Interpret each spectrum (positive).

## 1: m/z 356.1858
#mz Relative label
72.0808 8 C4H10N+
224.0827 4 C15H12O2+•
225.0918 5
226.0991 10 C15H14O2+•
240.0761 4
242.0940 9 C15H14O3+•
253.0868 4
254.0927 5 C16H14O3+•
255.0988 6
257.1168 13 C16H17O3+ loss of C5H9NO
265.0851 8
269.0781 5
279.1009 11 C18H15O3+ loss of C3H11NO
280.1065 23
281.0811 6
283.0978 6
284.1046 8 C17H16O4+•
285.1114 25 C17H17O4+ loss of C4H9N
296.1033 16 C18H16O4+•
311.1265 18 C19H19O4+ loss of C2H7N
312.1323 5
356.1862 100 C21H26NO4+ precursor
Annotation: Ion formula C21H26NO4+; adduct and structure open. Confidence 1.00. RT 3.4 min.

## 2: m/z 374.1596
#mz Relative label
91.0539 5
119.0483 18 C8H7O+
145.0281 7 C9H5O2+
147.0445 40 C9H7O2+
148.0476 6
151.0742 24 C9H11O2+
167.0672 4
175.0393 100 C10H7O3+
176.0412 19
177.0522 7
179.0696 5 C10H11O3+
207.0655 99 C11H11O4+
208.0663 11
Annotation: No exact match. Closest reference: n-feruloyl-3-methoxytyramine, COc1cc(C=CC(O)=NCCc2ccc(O)c(OC)c2)ccc1O ([M+H]+ 344.1492), shifted by +30.0106 (+CH2O). Likely C20H23NO6, observed as [M+H]+. Treat the relationship as a lead only. RT 4.5 min.

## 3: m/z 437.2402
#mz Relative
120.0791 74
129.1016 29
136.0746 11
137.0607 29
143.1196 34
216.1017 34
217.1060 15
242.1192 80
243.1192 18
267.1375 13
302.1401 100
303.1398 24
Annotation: No confident match or formula. RT 3.7 min.

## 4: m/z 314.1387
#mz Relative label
89.0388 2 C7H5+
91.0543 4 C7H7+ benzyl/tropylium
93.0700 6 C7H9+
103.0538 10 C8H7+
117.0329 16 C8H5O+
118.0368 2
121.0646 70 C8H9O+ from *CCc1ccc(O)cc1
122.0679 4
134.0355 2
135.0430 1
145.0282 86 C9H5O2+
146.0315 9
149.0590 16 C9H9O2+ from *C=Cc1ccc(O)c(OC)c1
150.0632 1
163.0386 1 C9H7O3+ caffeoyl acylium
177.0544 100 C10H9O3+ feruloyl acylium
178.0574 9
179.0599 1
194.0804 2 C10H12NO3+ from *NC(=O)C=Cc1ccc(O)c(OC)c1
314.1389 4 C18H20NO4+ precursor
Annotation: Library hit: feruloyltyramine; C18H19NO4; [M+H]+; COc1cc(C=CC(=O)NCCc2ccc(O)cc2)ccc1O. Isomers are not excluded. RT 4.4 min.

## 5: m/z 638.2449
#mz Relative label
121.0668 3
129.1017 2
136.0745 3
145.0301 8
151.0743 2
167.0657 3
177.0545 100 C10H9O3+
178.0553 11
193.0953 5
197.0412 2
223.0967 2
269.0774 3
301.0723 3
301.1090 7
311.1036 3
329.1040 7
344.1476 35 C19H22NO5+
345.1513 10
347.1105 3
Annotation: Ion C30H40NO14+, likely [M+H]+ of C30H39NO14; structure open. Confidence 0.93. RT 3.9 min.
Ranked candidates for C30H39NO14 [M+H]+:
14% COc1cc(C=CC(=O)NCCc2ccc(OC3OC(CO)C(O)C(O)C3OC3OCC(O)(CO)C3O)c(OC)c2)ccc1O (in silico)
3% COc1cc(C=CC(=O)NCCc2ccc(OC3OC(COC4OCC(O)C(O)C4O)C(O)C(O)C3O)c(OC)c2)ccc1O (in silico)
83% not listed

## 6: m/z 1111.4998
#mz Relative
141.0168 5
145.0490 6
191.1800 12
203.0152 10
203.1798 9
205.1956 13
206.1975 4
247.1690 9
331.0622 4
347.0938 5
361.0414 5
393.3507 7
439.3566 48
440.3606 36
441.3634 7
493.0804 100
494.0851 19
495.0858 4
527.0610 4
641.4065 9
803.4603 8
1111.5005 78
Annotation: Unknown. RT 5.3 min.

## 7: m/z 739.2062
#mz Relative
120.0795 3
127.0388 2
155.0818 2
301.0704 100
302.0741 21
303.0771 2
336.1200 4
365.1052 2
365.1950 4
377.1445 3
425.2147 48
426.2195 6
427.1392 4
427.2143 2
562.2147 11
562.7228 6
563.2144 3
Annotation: Unassigned. RT 4.4 min.

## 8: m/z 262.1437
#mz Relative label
86.0961 2
89.0384 3
106.0408 1
112.0771 4
117.0333 25 C8H5O+
118.0368 2
134.0356 4
136.0498 1
145.0280 97 C9H5O2+
146.0309 9
147.0337 1
149.0597 17 C9H9O2+
150.0623 1
162.0296 1
163.0381 4
164.0454 1
177.0547 100 C10H9O3+ loss of C5H11N
178.0576 8
179.0599 1
262.1436 14 C15H20NO3+ precursor
Annotation: Ion formula C15H20NO3+; adduct and structure open. Confidence 1.00. RT 4.8 min.

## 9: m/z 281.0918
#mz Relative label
132.0441 9 C8H6NO+
147.0608 3
159.0544 5 C9H7N2O+
171.0553 8 C10H7N2O+
172.0637 6
182.0835 3
197.1081 3
207.0880 3
208.0753 6 C14H10NO+ loss of C2H3NO2
209.0707 7 C13H9N2O+ loss of C3H4O2
210.0777 19 C13H10N2O+•
211.0855 40 C13H11N2O+ loss of C3H2O2
212.0866 4
225.1015 25 C14H13N2O+ loss of C2O2
226.1055 3
235.0863 10 C15H11N2O+ loss of CH2O2
236.0754 4
238.0720 8
253.0965 68 C15H13N2O2+ loss of CO
254.1008 7
263.0776 5
281.0912 100 C16H13N2O3+ precursor
Annotation: Ion C16H13N2O3+, likely [M+H]+ of C16H12N2O3; structure open. Confidence 0.84. RT 3.9 min.

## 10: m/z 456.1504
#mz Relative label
85.0292 16 C4H5O2+
99.0442 17 C5H7O2+
103.0396 29 C4H7O3+
127.0389 71 C6H7O3+
132.0435 22 C8H6NO+
145.0497 41 C6H9O4+
146.0599 18 C9H8NO+
150.0546 100 C8H8NO2+
151.0568 17
162.0547 44 C9H8NO2+
163.0583 16
174.0557 55 C10H8NO2+
187.0602 13 C8H11O5+
188.0689 22
190.0490 25 C10H8NO3+
192.0654 84 C10H10NO3+
216.0651 39 C12H10NO3+
230.0800 24 C13H12NO3+
240.0665 21
258.0742 41 C11H14O7+•
259.0786 14
276.0873 20 C14H14NO5+
Annotation: Ion C20H26NO11+, likely [M+H]+ of C20H25NO11; structure open. Confidence 0.97. RT 3.4 min.
Ranked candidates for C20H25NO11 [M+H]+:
18% CC(O)(CC(=O)O)CC(=O)OCC1OC(Oc2cc3cc[nH]c3cc2O)C(O)C(O)C1O
7% CC(O)(CC(=O)O)CC(=O)OCC1OC(Oc2cc(O)c3cc[nH]c3c2)C(O)C(O)C1O (in silico)
75% not listed

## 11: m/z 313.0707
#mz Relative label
124.0140 1
180.0053 100
181.0092 5
195.0299 5
196.0320 1
198.0152 25 C8H6O6+•
199.0179 2
223.0330 1
255.0565 1
280.0358 9
281.0440 4
282.0365 1
298.0473 12 C16H10O6+•
299.0545 2
313.0700 48 C17H13O6+ precursor
Annotation: Ion C17H13O6+, likely [M+H]+ of C17H12O6; structure open. Confidence 1.00. RT 5.3 min.
Ranked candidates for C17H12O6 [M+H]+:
49% Betavulgarin, COc1c2c(cc3occ(-c4ccccc4O)c(=O)c13)OCO2
51% not listed

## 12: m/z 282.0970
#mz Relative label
85.0284 7 C4H5O2+
92.0495 17 C6H6N+
93.0506 1
110.0599 78 C6H8NO+
111.0629 6
120.0444 15 C7H6NO+
138.0545 100 C7H8NO2+
139.0578 7
140.0685 1
145.0493 1
181.0502 1
Annotation: Tentative composition C13H16NO6+. Confidence 0.70. RT 3.2 min.

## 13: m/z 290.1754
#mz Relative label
86.0970 2
112.0751 2
122.0370 5
131.0492 2
136.1122 1
137.0594 100 C8H9O2+
138.0629 6
138.0917 17 C8H12NO+
139.0669 1
139.0947 3
140.1053 1
149.0607 2
152.1070 3
153.1158 4
154.1229 5 C9H16NO+
163.0746 2
290.1747 25 C17H24NO3+ precursor
Annotation: Ion formula C17H24NO3+; adduct and structure open. Likely class: Phenols. Confidence 0.99. RT 5.2 min.

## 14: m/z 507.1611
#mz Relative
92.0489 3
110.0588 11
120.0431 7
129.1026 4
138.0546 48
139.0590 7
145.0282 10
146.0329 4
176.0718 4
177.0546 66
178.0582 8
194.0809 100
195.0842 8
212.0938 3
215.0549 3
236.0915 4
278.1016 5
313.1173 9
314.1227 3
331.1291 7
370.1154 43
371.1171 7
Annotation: No confident match or formula. RT 3.9 min.

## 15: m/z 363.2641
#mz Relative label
123.0437 9 C7H7O2+
131.0504 17
137.0585 19 C8H9O2+
145.0638 19 C10H9O+
147.0423 34
148.0501 6
149.0596 100 C9H9O2+
150.0613 9
154.0862 7 C8H12NO2+
157.0650 7 C11H9O+
159.0815 7
161.0587 13 C10H9O2+
163.0750 38 C10H11O2+
166.0860 14 C9H12NO2+
173.0623 5
175.0763 7
177.0912 7 C11H13O2+
329.2117 37
330.2162 6
346.2385 26 C21H32NO3+ loss of NH3
347.2440 8
363.2634 54 C21H35N2O3+ precursor
Annotation: Ion formula C21H35N2O3+; adduct and structure open. Confidence 0.98. RT 4.3 min.

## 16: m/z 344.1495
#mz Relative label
89.0388 2
91.0546 3
117.0334 14 C8H5O+
118.0370 1
119.0484 7 C8H7O+
134.0361 2
136.0515 2
145.0280 82 C9H5O2+
146.0318 8
149.0593 13 C9H9O2+
150.0620 1
151.0751 20 C9H11O2+
152.0786 2
177.0545 100 C10H9O3+
178.0573 9
Annotation: [M+H]+ of n-feruloyl-3-methoxytyramine (C19H21NO5); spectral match. COc1cc(C=CC(O)=NCCc2ccc(O)c(OC)c2)ccc1O. RT 4.5 min.

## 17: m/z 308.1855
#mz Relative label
103.0551 5 C8H7+
117.0704 8 C9H9+
123.0432 6 C7H7O2+
131.0491 28 C9H7O+
132.0517 4
137.0601 15 C8H9O2+
145.0652 25 C10H9O+
147.0434 5 C9H7O2+
149.0602 100 C9H9O2+
150.0637 12
159.0801 8 C11H11O+
161.0614 6
163.0741 28
164.0789 5
173.0576 4
175.0742 9 C11H11O2+
177.0909 5 C11H13O2+
255.1394 5
273.1483 13 C17H21O3+ loss of H2O + NH3
290.1780 5
291.1585 6 C17H23O4+ loss of NH3
308.1832 15 C17H26NO4+ precursor
Annotation: Ion formula C17H26NO4+; adduct and structure open. Confidence 0.99. RT 3.5 min.

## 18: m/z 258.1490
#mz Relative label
103.0554 5
107.0489 12 C7H7O+
112.0762 2
115.0543 6 C9H7+
116.0628 1
117.0700 19 C9H9+
118.0737 1
127.0535 1
128.0613 1
131.0495 11 C9H7O+
132.0528 1
145.0647 25 C10H9O+
146.0667 2
151.0994 7
152.1060 7 C9H14NO+
155.0593 15
156.0569 2
173.0593 100 C11H9O2+ loss of C5H11N
174.0630 6
175.0672 1
230.1569 1
258.1492 11 C16H20NO2+ precursor
Annotation: Ion formula C16H20NO2+; adduct and structure open. Confidence 1.00. RT 5.2 min.

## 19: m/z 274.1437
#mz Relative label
86.0965 5 C5H12N+
105.0713 5
112.0773 5
115.0534 18 C9H7+
117.0687 6 C9H9+
119.0504 4
123.0437 24 C7H7O2+
131.0496 5 C9H7O+
133.0652 13 C9H9O+
143.0482 19 C10H7O+
147.0432 25 C9H7O2+
149.0598 9 C9H9O2+
151.0990 9
152.1053 10
153.0201 5
161.0596 20 C10H9O2+
163.0717 5
171.0447 15 C11H7O2+
189.0547 100 C11H9O3+ loss of C5H11N
190.0603 11
261.1846 4
274.1449 20 C16H20NO3+ precursor
Annotation: Ion formula C16H20NO3+; adduct and structure open. Confidence 1.00. RT 4.8 min.

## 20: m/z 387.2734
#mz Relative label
178.1203 19 C9H17NNaO+
179.1239 3
205.1310 100 C10H18N2NaO+
206.1354 13
Annotation: Ion formula C20H36N4NaO2+; adduct and structure open. Confidence 0.98. RT 4.1 min.

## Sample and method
Source given for the study: food metagenome
MS platform: maXis
Method: C18 RP-UHPLC, positive mode LC-MS/MS, Bruker maXis Impact
Extract: ethanol
Material: Beets_cooked_NS_as_to_form_NS_as_to_fat_added_in_cooking
Food description: beet
Project: GFOP - Food - Plate22 grain complex
